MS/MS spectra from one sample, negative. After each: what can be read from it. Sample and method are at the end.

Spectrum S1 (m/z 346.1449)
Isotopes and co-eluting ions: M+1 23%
{"mass": [166.0193,178.8486,253.0748,330.1126,331.1204,346.1445], "ab": [1,1,2,5,7,100], "ion": ["","","C15H11NO3-•","C21H16NO3- (loss of CH4)","C21H17NO3-•","C22H20NO3- precursor"]}
Call: Composition C22H20NO3-; not identified further. Confidence 0.93. Retention time: 10.5 min. Collision energy 35.

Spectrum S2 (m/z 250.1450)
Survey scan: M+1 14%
{"mass": [56.0199,72.9931,79.9571,97.0451,234.1132,235.1213,250.1446], "ab": [1,1,1,1,2,2,100], "ion": ["","C2HO3- (loss of C12H19N)","","","C13H16NO3- (loss of CH4)","C13H17NO3-•","C14H20NO3- precursor"]}
Call: Composition C14H20NO3-; not identified further. Confidence 0.95. Retention time: 10.5 min. Collision energy 35.
Candidates for C14H21NO3 [M-H]-, with the chance of each: 2,6-Di-tert-butyl-4-nitrophenol, CC(C)(C)c1cc([N+](=O)[O-])cc(C(C)(C)C)c1O: 12%; 2,4-di-tert-butyl-6-nitrophenol, CC(C)(C)c1cc([N+](=O)[O-])c(O)c(C(C)(C)C)c1: 4%; none of these: 84%

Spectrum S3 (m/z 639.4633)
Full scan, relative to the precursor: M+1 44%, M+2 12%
{"mass": [59.0136,78.9588,113.0970,121.1020,167.1074,175.1489,203.1802,219.1387,221.1181,257.2273,277.1805,297.1515,301.2169,303.2332,319.2276], "ab": [8,3,7,5,4,16,5,21,9,17,11,2,29,4,100], "ion": ["C2H3O2-","","C7H13O-","C9H13-","","C13H19-","C15H23-","C14H19O2-","C13H17O3-","C19H29-","C17H25O3-","","C20H29O2-","","C20H31O3-"]}
Call: Composition C40H63O6-; not identified further. Confidence 1.00. Retention time: 10.5 min. Collision energy 35.

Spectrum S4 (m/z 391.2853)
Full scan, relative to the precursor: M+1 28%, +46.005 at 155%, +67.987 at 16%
{"mass": [55.9376,61.8988,78.9588,88.9487,89.0242,93.0272,101.0957,152.9955,203.0730,249.7844,255.2328,327.2331,327.2675,343.2636,345.2433,345.2799,391.2850], "ab": [1,2,2,2,4,1,2,8,2,2,47,3,2,3,7,7,100], "ion": ["","","","","C3H5O3-","","","","","","C16H31O2- (loss of C8H8O2)","C22H31O2- (loss of C2H8O2)","","C23H35O2- (loss of CH4O2)","C22H33O3- (loss of C2H6O)","C23H37O2- (loss of CH2O2)","C24H39O4- precursor"]}
Call: Composition C24H39O4-; not identified further. Likely class: Steroids and steroid derivatives. Confidence 1.00. Retention time: 10.7 min. Collision energy 35.

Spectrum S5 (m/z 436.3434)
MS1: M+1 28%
{"mass": [59.0135,78.9587,110.9849,152.9955,181.1600,183.1745,193.1596,255.2322,269.2486,277.1818,278.1840,347.3311,357.3155,375.3268,383.2957,390.3376,391.3217,401.3067,408.3485,418.3316,419.3168,436.3430], "ab": [1,4,2,5,1,1,3,1,1,1,1,5,1,10,2,1,9,2,2,3,5,100], "ion": ["C2H3O2-","","","","C12H21O-","C12H23O-","C13H21O-","C16H31O2- (loss of C10H15NO2)","C17H33O2- (loss of C9H13NO2)","","","C24H43O- (loss of C2H3NO3)","C25H41O- (loss of CH5NO3)","C25H43O2- (loss of CH3NO2)","C26H39O2- (loss of 2 H2O + NH3)","C25H44NO2- (loss of CH2O2)","C25H43O3- (loss of CH3NO)","","C25H46NO3- (loss of CO)","C26H44NO3- (loss of H2O)","C26H43O4- (loss of NH3)","C26H46NO4- precursor"]}
Call: Composition C26H46NO4-; not identified further. Confidence 0.95. Retention time: 10.8 min. Collision energy 35.

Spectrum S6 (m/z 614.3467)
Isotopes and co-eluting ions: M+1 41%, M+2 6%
{"mass": [50.9032,75.0520,78.9588,89.1261,116.9283,117.9284,152.9956,168.0436,224.0691,237.7361,281.2485,282.7004,285.2578,329.2484,372.8892,412.2471,413.3652,506.3260,554.3245], "ab": [8,8,17,7,35,16,12,6,24,8,26,8,9,100,7,7,7,12,54], "ion": ["","","O3P-","","","","C3H6O5P-","C4H11NO4P-","C7H15NO5P-","","C18H33O2-","","C21H33-","C22H33O2-","","C18H39NO7P-","","","C29H49NO7P- (loss of C2H4O2)"]}
Call: LPC 22:5, C30H52NO7P, [M+HCOO]-; lysophosphatidylcholine by its class-specific fragments. Double-bond position and branching are not determined. Retention time: 11.1 min. Collision energy 35.

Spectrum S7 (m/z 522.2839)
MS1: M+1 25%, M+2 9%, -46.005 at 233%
{"mass": [78.9588,150.9797,152.9955,171.0060,257.2386,435.2508,522.2821], "ab": [20,2,100,3,2,17,7], "ion": ["O3P-","","C3H6O5P-","","","C21H40O7P- (loss of C3H5NO2)","C24H45NO9P- precursor"]}
Call: Composition C24H45NO9P-; not identified further. Likely class: Glycerophospholipids. Confidence 1.00. Retention time: 11.1 min. Collision energy 35.

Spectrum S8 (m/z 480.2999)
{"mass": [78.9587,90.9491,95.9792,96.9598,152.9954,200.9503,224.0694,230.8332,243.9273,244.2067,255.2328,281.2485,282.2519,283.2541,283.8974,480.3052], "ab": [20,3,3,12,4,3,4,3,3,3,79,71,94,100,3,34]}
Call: Not annotated. Retention time: 11.2 min. Collision energy 35.

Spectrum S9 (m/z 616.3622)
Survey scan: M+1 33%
{"mass": [59.0135,61.9880,78.9588,152.9955,168.0427,224.0693,242.0792,287.2744,331.2409,331.2640,556.3403], "ab": [3,2,19,6,4,16,5,3,4,100,51], "ion": ["","","O3P-","C3H6O5P-","C4H11NO4P-","C7H15NO5P-","C7H17NO6P-","","","C22H35O2-","C29H51NO7P- (loss of C2H4O2)"]}
Call: lysophosphatidylcholine; LPC 22:4; C30H54NO7P; [M+HCOO]-. The chain is known only by its carbons and double bonds. Retention time: 11.4 min. Collision energy 35.

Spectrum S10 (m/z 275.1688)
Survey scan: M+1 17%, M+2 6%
{"mass": [61.9302,79.9571,80.9649,82.9145,119.9883,149.9599,149.9703,149.9790,149.9877,149.9969,150.0056,257.1230,275.1686], "ab": [4,100,12,3,10,5,7,7,6,6,5,3,68], "ion": ["","","HO3S- (loss of C14H26)","","","","","","","","","","C14H27O3S- precursor"]}
Call: Composition C14H27O3S-; not identified further. Another ion of the same compound would help confirm this. Confidence 0.98. Retention time: 11.7 min. Collision energy 35.

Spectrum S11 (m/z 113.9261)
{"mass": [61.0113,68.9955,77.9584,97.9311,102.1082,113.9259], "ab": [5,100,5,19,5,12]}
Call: Unassigned. Retention time: 12.3 min. Collision energy 35.

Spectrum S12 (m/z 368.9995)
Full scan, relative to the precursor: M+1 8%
{"mass": [70.0475,74.0947,78.9587,96.9693,135.8382,176.9356,180.8934,199.0013,245.7650,271.0224,368.9989], "ab": [3,3,42,100,3,7,4,6,4,10,13], "ion": ["","","O3P-","H2O4P-","","","","C4H8O7P- (loss of C3H7O6P)","","C7H12O9P- (loss of H3PO4)","C7H15O13P2- precursor"]}
Call: Likely formula C7H16O13P2 ([M-H]-, ion C7H15O13P2-). Confidence 0.98. Retention time: 14.0 min. Collision energy 35.
Candidates for C7H16O13P2 [M-H]-, with the chance of each: sedoheptulose 1,7-bisphosphate, O=C(COP(=O)(O)O)C(O)C(O)C(O)C(O)COP(=O)(O)O: 15%; O=P(O)(O)OCC1OC(O)(COP(=O)(O)O)C(O)C(O)C1O (in silico): 9%; O=C(CO)C(O)C(O)C(O)C(O)COP(=O)(O)OP(=O)(O)O: 6%; glycero-manno-heptose 1,7-bisphosphate, O=P(O)(O)OCC(O)C1OC(OP(=O)(O)O)C(O)C(O)C1O: 4%; none of these: 66%

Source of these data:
Organism: Homo sapiens
Acquired on: Thermo Fusion Tribrid Orbitrap
Study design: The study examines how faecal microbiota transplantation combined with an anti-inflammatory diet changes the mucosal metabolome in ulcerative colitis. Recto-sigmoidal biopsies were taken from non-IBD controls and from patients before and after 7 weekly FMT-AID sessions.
This injection: material: colon biopsy; treatment: before FMT-AID; clinical group: ulcerative colitis; sample source: Biopsy; chromatography: Reversed phase; ACQUITY UPLC CSH C18 (100 x 1 mm, 1.7 um)
Title: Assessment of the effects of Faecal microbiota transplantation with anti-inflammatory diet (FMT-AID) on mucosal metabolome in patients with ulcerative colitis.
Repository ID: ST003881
